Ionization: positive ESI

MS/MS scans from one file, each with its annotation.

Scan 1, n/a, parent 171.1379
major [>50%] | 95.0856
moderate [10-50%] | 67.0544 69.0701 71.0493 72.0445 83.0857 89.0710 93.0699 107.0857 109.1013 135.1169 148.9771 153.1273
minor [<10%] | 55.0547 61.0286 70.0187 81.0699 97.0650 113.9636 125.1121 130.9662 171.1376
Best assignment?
Fragment formulas: 109.1013 C8H13+, 95.0856 C7H11+, 93.0699 C7H9+, 71.0493 C4H7O+, 69.0701 C5H9+, 67.0544 C5H7+. Ion formula C10H19O2+; adduct and structure open.

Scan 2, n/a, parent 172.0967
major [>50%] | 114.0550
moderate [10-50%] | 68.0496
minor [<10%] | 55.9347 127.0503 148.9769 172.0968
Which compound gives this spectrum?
Assigned ions: 114.0550 C5H8NO2+, 68.0496 C4H6N+. Likely formula C8H13NO3 ([M+H]+, ion C8H14NO3+).

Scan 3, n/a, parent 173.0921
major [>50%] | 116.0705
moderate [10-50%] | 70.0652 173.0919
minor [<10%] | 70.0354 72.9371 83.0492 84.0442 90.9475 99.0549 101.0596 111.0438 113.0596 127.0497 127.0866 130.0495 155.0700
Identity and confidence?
Main product ions: 127.0866 C6H11N2O+, 116.0705 C5H10NO2+, 111.0438 C6H7O2+, 99.0549 C4H7N2O+, 70.0652 C4H8N+. Glycyl-L-proline, NCC(=O)N1CCCC1C(=O)O or a close isomer (C7H12N2O3, [M+H]+). Class: Carboxylic acids and derivatives.
Structure candidates for C7H12N2O3 [M+H]+, most likely first: Glycyl-L-proline, NCC(=O)N1CCCC1C(=O)O 0.92; something else 0.08

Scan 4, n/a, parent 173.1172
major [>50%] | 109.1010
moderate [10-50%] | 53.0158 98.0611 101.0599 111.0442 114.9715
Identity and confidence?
Likely formula C9H16O3 ([M+H]+, ion C9H17O3+).
Structure candidates for C9H16O3 [M+H]+, most likely first: Hexacyclonate, O=C(O)CC1(CO)CCCCC1 0.29; something else 0.71

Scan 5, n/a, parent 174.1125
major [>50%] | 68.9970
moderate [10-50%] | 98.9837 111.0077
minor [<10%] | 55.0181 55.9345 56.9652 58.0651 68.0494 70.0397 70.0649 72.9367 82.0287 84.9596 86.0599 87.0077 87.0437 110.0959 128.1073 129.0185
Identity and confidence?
Main product ions: 110.0959 C7H12N+, 87.0077 C3H3O3+, 68.9970 C3HO2+, 58.0651 C3H8N+. Ion formula C8H16NO3+; adduct and structure open.
